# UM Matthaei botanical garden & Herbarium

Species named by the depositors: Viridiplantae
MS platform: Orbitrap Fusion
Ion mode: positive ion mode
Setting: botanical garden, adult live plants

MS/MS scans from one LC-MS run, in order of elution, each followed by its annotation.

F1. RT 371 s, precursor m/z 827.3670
65.992: 432
88.945: 475
102.882: 453
191.032: 1427 = C8H8NaO4+
193.891: 524
228.266: 567
292.002: 569
398.273: 534
413.177: 1056 = C27H25O4+
437.176: 853 = C29H25O4+
455.189: 2113 = C20H32NaO10+
670.832: 676
746.083: 787
758.965: 586
827.365: 9999 = precursor
Annotation: Ion formula C38H60NaO18+; adduct and structure open. Estimated probability 0.94.

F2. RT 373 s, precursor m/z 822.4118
72.945: 282
82.892: 327
109.029: 4145 = C6H5O2+
109.102: 2732 = C8H13+
127.039: 1555 = C6H7O3+
169.049: 9999 = C8H9O4+
211.060: 1003 = C10H11O5+
253.143: 854 = C14H21O4+
295.154: 3088 = C16H23O5+
403.959: 324
727.952: 325
746.020: 637
Annotation: Ion C38H64NO18+, likely [M+NH4]+ of C38H60O18; structure open. Estimated probability 0.92.

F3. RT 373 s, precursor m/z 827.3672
181.180: 489
185.868: 442
191.032: 1390 = C8H8NaO4+
243.098: 431
347.771: 527
376.834: 556
413.178: 830 = C18H30NaO9+
437.182: 1111 = C22H29O9+
455.192: 1452 = C22H31O10+
662.407: 524
759.325: 740
827.368: 9999 = precursor
Annotation: Ion formula C38H60NaO18+; adduct and structure open. Estimated probability 0.94.

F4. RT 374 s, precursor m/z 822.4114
109.029: 3962 = C6H5O2+
109.102: 2949 = C8H13+
127.040: 1233 = C6H7O3+
127.113: 384
169.050: 9999 = C8H9O4+
229.071: 533 = C10H13O6+
253.145: 869
295.154: 3249 = C16H23O5+
429.058: 288
715.099: 348
Annotation: Ion C38H64NO18+, likely [M+NH4]+ of C38H60O18; structure open. Estimated probability 0.93.

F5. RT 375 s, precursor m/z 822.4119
109.029: 3933 = C6H5O2+
109.102: 2578 = C8H13+
127.039: 1093 = C6H7O3+
169.050: 9999 = C8H9O4+
211.060: 815 = C10H11O5+
214.857: 289
229.070: 282
253.142: 327
295.154: 3071 = C16H23O5+
391.171: 297
415.196: 306
746.143: 439
Annotation: Ion C38H64NO18+, likely [M+NH4]+ of C38H60O18; structure open. Estimated probability 0.93.

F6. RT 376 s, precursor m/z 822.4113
60.919: 233
83.898: 272
109.029: 3574 = C6H5O2+
109.101: 2541 = C8H13+
111.045: 286
127.039: 1391 = C6H7O3+
127.112: 467 = C8H15O+
135.079: 286
169.049: 9999 = C8H9O4+
211.060: 978 = C10H11O5+
216.071: 244
229.073: 264
253.143: 731 = C14H21O4+
255.974: 281
291.919: 299
295.154: 3559 = C16H23O5+
518.591: 311
538.686: 276
597.243: 287
Annotation: Ion C38H64NO18+, likely [M+NH4]+ of C38H60O18; structure open. Estimated probability 0.92.

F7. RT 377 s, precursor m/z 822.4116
82.886: 228
109.029: 3518 = C6H5O2+
109.101: 2324 = C8H13+
119.086: 203
127.039: 1111 = C6H7O3+
127.112: 258
169.050: 9999 = C8H9O4+
211.060: 877 = C10H11O5+
229.069: 340
253.144: 602 = C14H21O4+
295.154: 3020 = C16H23O5+
415.199: 381
647.297: 252
745.961: 405
Annotation: Ion C38H64NO18+, likely [M+NH4]+ of C38H60O18; structure open. Estimated probability 0.93.

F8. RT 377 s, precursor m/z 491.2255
59.028: 320
65.016: 325
99.874: 438
104.115: 342
123.951: 413
147.116: 369
159.117: 526 = C12H15+
173.006: 3227 = C4H6NaO6+
323.198: 1710 = C20H28NaO2+ loss of C4H8O7
341.210: 1853 = C20H30NaO3+ loss of C4H6O6
343.338: 438
359.206: 663
403.173: 4660 = C20H28NaO7+ loss of C4H8O2
455.205: 8080
473.214: 9999 = C24H34NaO8+ loss of H2O
491.224: 3237 = precursor
Annotation: Ion C24H36NaO9+, likely [M+Na]+ of C24H36O9; structure open. Estimated probability 0.78.

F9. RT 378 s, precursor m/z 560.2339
55.055: 187
57.071: 2536 = C4H9+
85.029: 251
97.029: 110
105.019: 143
127.039: 326
145.050: 170
149.023: 9999 = C8H5O3+
167.034: 151
175.075: 212
203.070: 2106 = C12H11O3+
205.086: 1471 = C12H13O3+
221.081: 414 = C12H13O4+
223.096: 175
277.143: 6865 = C16H21O4+
295.154: 476 = C16H23O5+
Annotation: Ion C25H38NO13+, likely [M+NH4]+ of C25H34O13; structure open. Estimated probability 0.97.

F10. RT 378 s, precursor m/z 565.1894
245.080: 109
261.073: 187
289.053: 129
299.127: 460 = C16H20NaO4+
317.137: 3044 = C16H22NaO5+
345.131: 134
461.181: 230
465.139: 155
479.189: 2422 = C22H32NaO10+ loss of C3H2O3
521.199: 9120 = C24H34NaO11+ loss of CO2
565.189: 9999 = precursor
Annotation: Ion C25H34NaO13+, likely [M+Na]+ of C25H34O13; structure open. Estimated probability 0.97.

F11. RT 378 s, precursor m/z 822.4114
64.998: 273
70.088: 216
81.034: 224
93.063: 235
109.029: 3950 = C6H5O2+
109.101: 2944 = C8H13+
127.039: 1672 = C6H7O3+
151.993: 286
169.050: 9999 = C8H9O4+
211.059: 567
229.071: 394
230.097: 284
253.144: 777 = C14H21O4+
295.154: 2776 = C16H23O5+
489.571: 308
746.057: 460
Annotation: Ion C38H64NO18+, likely [M+NH4]+ of C38H60O18; structure open. Estimated probability 0.92.

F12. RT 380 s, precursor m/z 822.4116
67.055: 206
81.034: 233
83.907: 269
83.913: 223
109.029: 4250 = C6H5O2+
109.101: 2595 = C8H13+
110.114: 247
127.039: 1365 = C6H7O3+
127.112: 466 = C8H15O+
167.105: 222
169.050: 9999 = C8H9O4+
192.798: 270
211.060: 829 = C10H11O5+
229.070: 322
253.143: 801 = C14H21O4+
295.154: 3420 = C16H23O5+
313.165: 281
415.195: 324
462.948: 275
520.204: 348
717.106: 259
747.255: 265
757.279: 270
Annotation: Ion C38H64NO18+, likely [M+NH4]+ of C38H60O18; structure open. Estimated probability 0.92.

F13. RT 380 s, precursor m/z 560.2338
55.055: 267
56.995: 135
57.071: 2517 = C4H9+
61.018: 151
85.029: 262
105.018: 179
127.039: 363
149.023: 9999 = C8H5O3+
175.075: 241
203.070: 2452 = C12H11O3+
205.086: 1492 = C12H13O3+
221.081: 437 = C12H13O4+
274.724: 175
275.959: 148
277.143: 8329 = C16H21O4+
295.154: 515 = C16H23O5+
463.504: 164
Annotation: Ion C25H38NO13+, likely [M+NH4]+ of C25H34O13; structure open. Estimated probability 0.96.

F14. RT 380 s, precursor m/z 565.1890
116.108: 158
140.838: 174
203.831: 166
235.223: 191
241.165: 178
293.906: 186
299.125: 487 = C16H20NaO4+
317.136: 2727 = C16H22NaO5+
479.190: 2220 = C22H32NaO10+ loss of C3H2O3
521.140: 198
521.199: 8085 = C24H34NaO11+ loss of CO2
565.190: 9999 = precursor
Annotation: Ion C25H34NaO13+, likely [M+Na]+ of C25H34O13; structure open. Estimated probability 0.96.

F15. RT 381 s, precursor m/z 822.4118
81.034: 298
82.893: 222
90.980: 233
91.045: 205
109.029: 4067 = C6H5O2+
109.102: 2459 = C8H13+
111.044: 203
111.853: 225
127.039: 1084 = C6H7O3+
127.112: 240
132.130: 218
169.050: 9999 = C8H9O4+
211.061: 527 = C10H11O5+
229.072: 315
253.144: 617 = C14H21O4+
295.154: 3193 = C16H23O5+
313.166: 260
415.195: 340
746.102: 276
Annotation: Ion C38H64NO18+, likely [M+NH4]+ of C38H60O18; structure open. Estimated probability 0.93.

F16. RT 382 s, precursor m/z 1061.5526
85.029: 1798 = C4H5O2+
95.086: 598 = C7H11+
109.101: 748 = C8H13+
119.086: 549 = C9H11+
129.055: 743 = C6H9O3+
141.018: 1089 = C6H5O4+
147.066: 542 = C6H11O4+
149.133: 406 = C11H17+
159.029: 423 = C6H7O5+
161.133: 453 = C12H17+
163.148: 674 = C12H19+
175.148: 782 = C13H19+
177.163: 1053 = C13H21+
187.148: 967 = C14H19+
189.163: 597 = C14H21+
191.179: 684 = C14H23+
201.164: 1406 = C15H21+
203.180: 1980 = C15H23+
205.158: 493 = C14H21O+
215.179: 975 = C16H23+
217.195: 1158 = C16H25+
229.195: 463 = C17H25+
231.175: 403 = C16H23O+
243.210: 486
365.320: 4072 = C27H41+
383.334: 434
391.336: 687 = C29H43+
403.336: 2468 = C30H43+
421.346: 9408 = C30H45O+
439.357: 9999 = C30H47O2+
457.367: 619 = C30H49O3+
509.363: 1003 = C33H49O4+
527.379: 820
579.370: 887
597.379: 1377 = C36H53O7+
615.386: 904
Annotation: Ion C52H85O22+, likely [M+H]+ of C52H84O22; structure open. Estimated probability 0.93.

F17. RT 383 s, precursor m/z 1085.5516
85.029: 3193 = C4H5O2+
95.086: 1344 = C7H11+
101.024: 688 = C4H5O3+
109.101: 919 = C8H13+
127.039: 6225 = C6H7O3+
129.055: 1675 = C6H9O3+
141.018: 1500 = C6H5O4+
145.050: 3466 = C6H9O4+
147.117: 821 = C11H15+
149.133: 1719 = C11H17+
161.133: 1433 = C12H17+
163.148: 722 = C12H19+
173.133: 1134 = C13H17+
175.148: 1086 = C13H19+
177.164: 1431 = C13H21+
179.143: 725 = C12H19O+
187.148: 1312 = C14H19+
189.163: 2049 = C14H21+
201.164: 1853 = C15H21+
203.179: 1516 = C15H23+
205.159: 2119 = C14H21O+
207.174: 1527 = C14H23O+
213.164: 924 = C16H21+
215.179: 2438 = C16H23+
217.159: 700 = C15H21O+
219.174: 763 = C15H23O+
233.190: 926 = C16H25O+
363.305: 888 = C27H39+
403.335: 2413 = C30H43+
409.351: 1802
421.346: 9999 = C30H45O+
439.357: 7436 = C30H47O2+
449.344: 2040 = C31H45O2+
467.353: 3828 = C31H47O3+
485.364: 1025 = C31H49O4+
597.378: 1069 = C36H53O7+
Annotation: Ion formula C54H85O22+; adduct and structure open. Estimated probability 0.99.

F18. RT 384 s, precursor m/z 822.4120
81.034: 312
109.029: 4648 = C6H5O2+
109.102: 2622 = C8H13+
127.039: 1252 = C6H7O3+
127.112: 358
169.050: 9999 = C8H9O4+
211.060: 981 = C10H11O5+
253.144: 813 = C14H21O4+
295.154: 2883 = C16H23O5+
313.165: 431 = C16H25O6+
564.224: 262
613.295: 273
Annotation: Ion C38H64NO18+, likely [M+NH4]+ of C38H60O18; structure open. Estimated probability 0.93.
